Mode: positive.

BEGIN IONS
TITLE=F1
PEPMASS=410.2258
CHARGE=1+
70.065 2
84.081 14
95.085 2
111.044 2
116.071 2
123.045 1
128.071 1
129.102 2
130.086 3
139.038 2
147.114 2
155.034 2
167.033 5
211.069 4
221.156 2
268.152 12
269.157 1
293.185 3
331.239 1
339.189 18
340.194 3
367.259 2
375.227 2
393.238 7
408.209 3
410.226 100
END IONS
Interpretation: Likely formula C18H33N3O6 ([M+Na]+, ion C18H33N3NaO6+). Class: Carboxylic acids and derivatives. Estimated probability 0.90. tR 7.0 min.
Annotated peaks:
70.065 C4H8N+
84.081 C5H10N+
95.085 C7H11+
111.044 C6H7O2+
116.071 C5H10NO2+
123.045 C7H7O2+
128.071 C6H10NO2+
129.102 C6H13N2O+
130.086 C6H12NO2+
139.038 C7H7O3+
155.034 C7H7O4+
167.033 C8H7O4+
211.069 C7H12N2NaO4+
268.152 C12H23NNaO4+
293.185 C16H25N2O3+
339.189 C15H28N2NaO5+ loss of C3H5NO
410.226 C18H33N3NaO6+ precursor

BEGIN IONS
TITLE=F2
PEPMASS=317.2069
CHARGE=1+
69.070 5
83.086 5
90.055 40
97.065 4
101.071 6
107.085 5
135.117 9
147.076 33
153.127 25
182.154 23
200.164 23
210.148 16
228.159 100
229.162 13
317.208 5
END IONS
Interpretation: Likely formula C15H28N2O5 ([M+H]+, ion C15H29N2O5+). Class: Carboxylic acids and derivatives. Estimated probability 1.00. tR 7.1 min.
Annotated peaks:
69.070 C5H9+
83.086 C6H11+
90.055 C3H8NO2+
97.065 C6H9O+
101.071 C4H9N2O+
107.085 C8H11+
135.117 C10H15+
147.076 C5H11N2O3+
153.127 C10H17O+
182.154 C11H20NO+
200.164 C11H22NO2+
210.148 C12H20NO2+
228.159 C12H22NO3+ loss of C3H7NO2
317.208 C15H29N2O5+ precursor
Candidates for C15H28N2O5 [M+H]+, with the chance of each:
CCCCCCCC(O)CC(=O)NCC(=O)NC(C)C(=O)O (in silico), p=0.21
something else, p=0.79

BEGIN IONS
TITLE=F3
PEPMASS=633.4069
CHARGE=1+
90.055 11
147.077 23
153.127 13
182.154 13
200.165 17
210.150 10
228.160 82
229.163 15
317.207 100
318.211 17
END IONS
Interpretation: The ion is C30H57N4O10+. Class: Carboxylic acids and derivatives. Estimated probability 0.92. tR 7.3 min.
Annotated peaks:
90.055 C3H8NO2+
147.077 C5H11N2O3+
153.127 C10H17O+
182.154 C11H20NO+
200.165 C11H22NO2+
210.150 C12H20NO2+
228.160 C12H22NO3+
317.207 C15H29N2O5+

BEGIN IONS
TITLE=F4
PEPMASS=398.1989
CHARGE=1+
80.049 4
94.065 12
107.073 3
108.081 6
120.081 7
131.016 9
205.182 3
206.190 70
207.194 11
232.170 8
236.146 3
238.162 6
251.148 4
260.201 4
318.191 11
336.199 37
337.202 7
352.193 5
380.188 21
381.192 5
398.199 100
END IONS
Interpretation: The ion is best explained as C20H32NO5S+. tR 7.3 min.
Annotated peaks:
80.049 C5H6N+
94.065 C6H8N+
108.081 C7H10N+
120.081 C8H10N+
131.016 C5H7O2S+
206.190 C14H24N+
232.170 C15H22NO+
236.146 C14H22NS+
238.162 C14H24NS+
260.201 C17H26NO+
336.199 C19H30NO2S+ loss of CH2O3
352.193 C19H30NO3S+ loss of CH2O2
380.188 C20H30NO4S+ loss of H2O
398.199 C20H32NO5S+ precursor

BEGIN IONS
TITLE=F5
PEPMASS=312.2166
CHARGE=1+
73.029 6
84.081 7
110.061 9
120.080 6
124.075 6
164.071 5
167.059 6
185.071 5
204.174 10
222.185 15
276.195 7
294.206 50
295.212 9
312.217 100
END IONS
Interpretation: The ion is C17H30NO4+. Estimated probability 0.99. tR 7.3 min.
Annotated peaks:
73.029 C3H5O2+
84.081 C5H10N+
110.061 C6H8NO+
124.075 C7H10NO+
164.071 C9H10NO2+
204.174 C14H22N+
222.185 C14H24NO+ loss of C3H6O3
276.195 C17H26NO2+ loss of 2 H2O
294.206 C17H28NO3+ loss of H2O
312.217 C17H30NO4+ precursor

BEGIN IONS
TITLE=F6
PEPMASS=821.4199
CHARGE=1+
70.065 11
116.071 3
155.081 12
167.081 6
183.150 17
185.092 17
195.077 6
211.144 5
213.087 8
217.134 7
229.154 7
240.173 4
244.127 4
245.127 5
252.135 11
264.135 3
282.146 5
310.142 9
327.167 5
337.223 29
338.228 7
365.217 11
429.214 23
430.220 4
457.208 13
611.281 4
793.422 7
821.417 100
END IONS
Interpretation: Likely formula C41H56N8O10 ([M+H]+, ion C41H57N8O10+). Class: Carboxylic acids and derivatives. Estimated probability 0.91. tR 7.4 min.
Annotated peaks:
70.065 C4H8N+
116.071 C5H10NO2+
155.081 C7H11N2O2+
167.081 C8H11N2O2+
183.150 C10H19N2O+
185.092 C8H13N2O3+
195.077 C9H11N2O3+
211.144 C11H19N2O2+
213.087 C9H13N2O4+
217.134 C13H17N2O+
229.154 C11H21N2O3+
244.127 C8H16N6O3+•
252.135 C14H20O4+•
264.135 C15H20O4+•
310.142 C17H18N4O2+•
327.167 C15H19N8O+
337.223 C17H29N4O3+
430.220 C20H28N7O4+
611.281 C30H39N6O8+
793.422 C40H57N8O9+ loss of CO
821.417 C41H57N8O10+ precursor

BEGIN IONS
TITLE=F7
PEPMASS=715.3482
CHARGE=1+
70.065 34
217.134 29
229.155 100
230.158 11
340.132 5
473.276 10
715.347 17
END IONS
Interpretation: Likely formula C35H50N6O8S ([M+H]+, ion C35H51N6O8S+). Class: Polypeptides. Estimated probability 0.92. tR 7.4 min.
Annotated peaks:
70.065 C4H8N+
217.134 C13H17N2O+
229.155 C11H21N2O3+
715.347 C35H51N6O8S+ precursor

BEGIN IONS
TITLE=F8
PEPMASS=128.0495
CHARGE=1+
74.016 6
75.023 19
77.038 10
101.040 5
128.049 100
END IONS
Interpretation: The ion is C9H6N+. Estimated probability 1.00. tR 7.5 min.
Annotated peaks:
101.040 C8H5+ loss of HCN
128.049 C9H6N+ precursor

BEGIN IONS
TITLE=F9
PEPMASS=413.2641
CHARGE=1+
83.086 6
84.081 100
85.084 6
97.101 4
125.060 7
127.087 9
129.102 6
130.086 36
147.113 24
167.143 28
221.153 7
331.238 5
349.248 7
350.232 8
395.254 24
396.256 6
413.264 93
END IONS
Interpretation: Likely formula C21H36N2O6 ([M+H]+, ion C21H37N2O6+). Class: Carboxylic acids and derivatives. Estimated probability 0.97. tR 7.6 min.
Annotated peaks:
83.086 C6H11+
84.081 C5H10N+
97.101 C7H13+
125.060 C7H9O2+
127.087 C6H11N2O+
129.102 C6H13N2O+
130.086 C6H12NO2+
147.113 C6H15N2O2+
167.143 C11H19O+
221.153 C14H21O2+
331.238 C20H31N2O2+ loss of CH6O4
349.248 C20H33N2O3+ loss of CH2O2 + H2O
350.232 C20H32NO4+ loss of CH5NO2
395.254 C21H35N2O5+ loss of H2O
413.264 C21H37N2O6+ precursor

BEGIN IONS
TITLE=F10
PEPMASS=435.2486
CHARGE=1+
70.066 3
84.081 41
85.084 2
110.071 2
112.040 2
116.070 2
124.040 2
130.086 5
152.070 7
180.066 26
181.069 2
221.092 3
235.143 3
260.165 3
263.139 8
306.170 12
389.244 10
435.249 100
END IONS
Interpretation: Tentative composition C23H35N2O6+. Class: Carboxylic acids and derivatives. Estimated probability 0.71. tR 7.7 min.
Annotated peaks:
70.066 C4H8N+
84.081 C5H10N+
116.070 C5H10NO2+
124.040 C6H6NO2+
130.086 C6H12NO2+
152.070 C8H10NO2+
180.066 C9H10NO3+
221.092 C11H13N2O3+
235.143 C13H19N2O2+
260.165 C16H22NO2+
263.139 C14H19N2O3+
306.170 C17H24NO4+
389.244 C22H33N2O4+ loss of CH2O2
435.249 C23H35N2O6+ precursor

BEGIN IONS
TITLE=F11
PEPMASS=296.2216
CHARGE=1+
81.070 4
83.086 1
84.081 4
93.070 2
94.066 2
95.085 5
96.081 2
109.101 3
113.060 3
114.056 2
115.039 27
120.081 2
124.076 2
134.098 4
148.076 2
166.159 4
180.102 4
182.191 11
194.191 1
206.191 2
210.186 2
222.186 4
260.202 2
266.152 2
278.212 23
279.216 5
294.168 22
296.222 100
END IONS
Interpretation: The ion is C17H30NO3+. Estimated probability 0.99. tR 7.7 min.
Annotated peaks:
81.070 C6H9+
83.086 C6H11+
84.081 C5H10N+
93.070 C7H9+
94.066 C6H8N+
95.085 C7H11+
96.081 C6H10N+
109.101 C8H13+
113.060 C6H9O2+
115.039 C5H7O3+
120.081 C8H10N+
124.076 C7H10NO+
148.076 C9H10NO+
166.159 C11H20N+
180.102 C10H14NO2+
182.191 C12H24N+
194.191 C13H24N+
206.191 C14H24N+ loss of C3H6O3
222.186 C14H24NO+ loss of C3H6O2
278.212 C17H28NO2+ loss of H2O
296.222 C17H30NO3+ precursor

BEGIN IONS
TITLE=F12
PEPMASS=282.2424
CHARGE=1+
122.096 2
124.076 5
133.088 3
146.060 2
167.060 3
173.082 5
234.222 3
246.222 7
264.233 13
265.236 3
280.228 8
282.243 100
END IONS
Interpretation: The ion is C17H32NO2+. Estimated probability 0.99. tR 7.8 min.
Annotated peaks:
122.096 C8H12N+
124.076 C7H10NO+
234.222 C16H28N+ loss of CH4O2
246.222 C17H28N+ loss of 2 H2O
264.233 C17H30NO+ loss of H2O
282.243 C17H32NO2+ precursor

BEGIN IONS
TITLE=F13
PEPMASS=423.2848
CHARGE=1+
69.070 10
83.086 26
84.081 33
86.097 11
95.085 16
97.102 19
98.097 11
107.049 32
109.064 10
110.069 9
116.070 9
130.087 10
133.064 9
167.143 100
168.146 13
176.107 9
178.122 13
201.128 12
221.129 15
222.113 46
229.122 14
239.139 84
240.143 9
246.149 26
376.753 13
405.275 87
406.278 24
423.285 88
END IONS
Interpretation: Likely formula C23H38N2O5 ([M+H]+, ion C23H39N2O5+). Estimated probability 0.83. tR 7.8 min.
Annotated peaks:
69.070 C5H9+
83.086 C6H11+
84.081 C5H10N+
86.097 C5H12N+
95.085 C7H11+
97.102 C7H13+
98.097 C6H12N+
107.049 C7H7O+
109.064 C7H9O+
116.070 C5H10NO2+
130.087 C6H12NO2+
133.064 C9H9O+
167.143 C11H19O+
176.107 C11H14NO+
178.122 C11H16NO+
201.128 C14H17O+
221.129 C12H17N2O2+
222.113 C12H16NO3+
229.122 C15H17O2+
239.139 C12H19N2O3+
246.149 C15H20NO2+
405.275 C23H37N2O4+ loss of H2O
423.285 C23H39N2O5+ precursor

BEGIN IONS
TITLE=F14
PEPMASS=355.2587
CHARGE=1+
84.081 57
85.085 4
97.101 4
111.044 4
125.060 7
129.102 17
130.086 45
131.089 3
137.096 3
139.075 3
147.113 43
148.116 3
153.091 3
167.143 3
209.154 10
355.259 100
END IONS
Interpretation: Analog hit: FA 13:1 amide of lysine | [M+H]+ | delta +13.9793 | +O -H2. 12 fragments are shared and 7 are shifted. Ion C19H35N2O4+, neutral C19H34N2O4. Most simply CH2 oxidized to a carbonyl, position undetermined. Treat the relationship as a lead only. tR 7.9 min.
Annotated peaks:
84.081 C5H10N+
97.101 C7H13+
111.044 C6H7O2+
125.060 C7H9O2+
129.102 C6H13N2O+
130.086 C6H12NO2+
147.113 C6H15N2O2+
209.154 C13H21O2+
355.259 C19H35N2O4+ precursor

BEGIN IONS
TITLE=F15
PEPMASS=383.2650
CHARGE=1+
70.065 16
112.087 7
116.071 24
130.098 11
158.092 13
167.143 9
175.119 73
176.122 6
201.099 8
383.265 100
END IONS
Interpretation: Likely formula C19H34N4O4 ([M+H]+, ion C19H35N4O4+). Class: Carboxylic acids and derivatives. Estimated probability 0.99. tR 8.1 min.
Annotated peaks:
70.065 C4H8N+
112.087 C5H10N3+
116.071 C5H10NO2+
130.098 C5H12N3O+
158.092 C6H12N3O2+
167.143 C11H19O+
175.119 C6H15N4O2+
201.099 C7H13N4O3+
383.265 C19H35N4O4+ precursor

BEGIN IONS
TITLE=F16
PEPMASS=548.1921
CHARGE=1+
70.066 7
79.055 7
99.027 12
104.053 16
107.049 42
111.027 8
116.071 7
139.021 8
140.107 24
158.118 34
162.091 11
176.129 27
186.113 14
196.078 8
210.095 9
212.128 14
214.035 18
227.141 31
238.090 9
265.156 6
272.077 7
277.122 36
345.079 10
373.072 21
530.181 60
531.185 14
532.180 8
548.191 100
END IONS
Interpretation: Likely formula C23H37N3O6S3 ([M+H]+, ion C23H38N3O6S3+). Class: Peptidomimetics. Estimated probability 0.98. tR 8.1 min.
Annotated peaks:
70.066 C4H8N+
79.055 C6H7+
99.027 C5H7S+
104.053 C4H10NS+
107.049 C7H7O+
116.071 C5H10NO2+
139.021 C7H7OS+
140.107 C8H14NO+
158.118 C8H16NO2+
162.091 C10H12NO+
176.129 C8H18NO3+
186.113 C9H16NO3+
196.078 C10H14NOS+
210.095 C11H16NOS+
212.128 C11H18NO3+
227.141 C14H17N3+•
238.090 C12H16NO2S+
265.156 C17H19N3+•
272.077 C12H18NO2S2+
373.072 C15H21N2O3S3+
530.181 C23H36N3O5S3+ loss of H2O
548.191 C23H38N3O6S3+ precursor

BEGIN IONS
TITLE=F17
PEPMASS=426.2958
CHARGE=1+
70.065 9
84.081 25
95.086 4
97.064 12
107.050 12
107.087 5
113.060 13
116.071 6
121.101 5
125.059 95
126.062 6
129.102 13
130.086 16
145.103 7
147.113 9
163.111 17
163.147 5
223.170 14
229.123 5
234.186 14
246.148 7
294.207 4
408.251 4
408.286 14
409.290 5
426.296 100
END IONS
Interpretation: Tentative composition C22H40N3O5+. Estimated probability 0.53. tR 8.1 min.
Annotated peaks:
70.065 C4H8N+
84.081 C5H10N+
95.086 C7H11+
97.064 C6H9O+
107.050 C7H7O+
113.060 C6H9O2+
116.071 C5H10NO2+
121.101 C9H13+
125.059 C7H9O2+
129.102 C6H13N2O+
130.086 C6H12NO2+
147.113 C6H15N2O2+
163.111 C11H15O+
163.147 C12H19+
223.170 C14H23O2+
229.123 C15H17O2+
234.186 C15H24NO+
408.286 C22H38N3O4+ loss of H2O
426.296 C22H40N3O5+ precursor

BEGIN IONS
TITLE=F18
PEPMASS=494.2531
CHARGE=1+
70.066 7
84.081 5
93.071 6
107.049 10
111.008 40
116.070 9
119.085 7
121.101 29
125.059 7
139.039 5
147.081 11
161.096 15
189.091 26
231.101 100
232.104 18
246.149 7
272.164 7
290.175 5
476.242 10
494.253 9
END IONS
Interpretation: Precursor ion composition C29H36NO6+; no structure assigned. tR 8.2 min.
Annotated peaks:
70.066 C4H8N+
84.081 C5H10N+
93.071 C7H9+
107.049 C7H7O+
111.008 C5H3O3+
116.070 C5H10NO2+
119.085 C9H11+
121.101 C9H13+
125.059 C7H9O2+
139.039 C7H7O3+
147.081 C10H11O+
161.096 C11H13O+
189.091 C12H13O2+
231.101 C14H15O3+
246.149 C15H20NO2+
272.164 C17H22NO2+
290.175 C17H24NO3+
476.242 C29H34NO5+ loss of H2O
494.253 C29H36NO6+ precursor

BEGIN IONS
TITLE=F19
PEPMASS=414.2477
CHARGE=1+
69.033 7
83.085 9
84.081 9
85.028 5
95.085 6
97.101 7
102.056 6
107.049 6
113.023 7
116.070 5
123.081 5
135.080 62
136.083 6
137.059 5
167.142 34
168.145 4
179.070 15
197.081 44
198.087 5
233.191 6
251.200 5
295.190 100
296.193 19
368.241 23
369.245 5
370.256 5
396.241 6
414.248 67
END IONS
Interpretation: The ion is C21H36NO7+. Estimated probability 0.98. tR 8.3 min.
Annotated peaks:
69.033 C4H5O+
83.085 C6H11+
84.081 C5H10N+
85.028 C4H5O2+
95.085 C7H11+
97.101 C7H13+
102.056 C4H8NO2+
107.049 C7H7O+
113.023 C5H5O3+
116.070 C5H10NO2+
123.081 C8H11O+
135.080 C9H11O+
137.059 C8H9O2+
167.142 C11H19O+
179.070 C10H11O3+
197.081 C10H13O4+
233.191 C16H25O+
251.200 C16H27O2+
295.190 C17H27O4+
414.248 C21H36NO7+ precursor

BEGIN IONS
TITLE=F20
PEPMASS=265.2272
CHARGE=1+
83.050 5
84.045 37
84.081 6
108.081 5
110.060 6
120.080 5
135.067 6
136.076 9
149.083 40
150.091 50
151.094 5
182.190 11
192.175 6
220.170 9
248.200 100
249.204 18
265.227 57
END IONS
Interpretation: Formula only (level 4): C16H28N2O, [M+H]+. tR 8.3 min.
Annotated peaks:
83.050 C5H7O+
84.045 C4H6NO+
84.081 C5H10N+
108.081 C7H10N+
110.060 C6H8NO+
136.076 C8H10NO+
149.083 C9H11NO+•
150.091 C9H12NO+
182.190 C12H24N+ loss of C4H5NO
192.175 C13H22N+ loss of C3H7NO
220.170 C14H22NO+ loss of C2H7N
248.200 C16H26NO+ loss of NH3
265.227 C16H29N2O+ precursor

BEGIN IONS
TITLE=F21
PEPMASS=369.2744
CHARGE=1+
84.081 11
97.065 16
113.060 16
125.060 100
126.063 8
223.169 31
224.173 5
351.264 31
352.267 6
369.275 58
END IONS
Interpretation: Likely formula C20H36N2O4 ([M+H]+, ion C20H37N2O4+). Estimated probability 0.77. tR 8.5 min.
Annotated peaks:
84.081 C5H10N+
97.065 C6H9O+
113.060 C6H9O2+
125.060 C7H9O2+
223.169 C14H23O2+
351.264 C20H35N2O3+ loss of H2O
369.275 C20H37N2O4+ precursor

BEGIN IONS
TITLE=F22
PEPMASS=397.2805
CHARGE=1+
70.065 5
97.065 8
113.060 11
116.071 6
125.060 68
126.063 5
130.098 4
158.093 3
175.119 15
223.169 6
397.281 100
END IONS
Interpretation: C20H37N4O4+ fits the precursor and fragments; [M+H]+ of C20H36N4O4. Structure not assigned. tR 8.6 min.
Annotated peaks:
70.065 C4H8N+
97.065 C6H9O+
113.060 C6H9O2+
116.071 C5H10NO2+
125.060 C7H9O2+
130.098 C5H12N3O+
158.093 C6H12N3O2+
175.119 C6H15N4O2+
223.169 C14H23O2+
397.281 C20H37N4O4+ precursor

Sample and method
Species: Burkholderia
MS platform: impact
Run details: strain: Burkholderia multivorans CF-1; time: 24 h; extract: solid-phase extraction; medium: LB
Title: Burkholderia trimethoprim LB
Keywords: Burkholderia, Trimethoprim
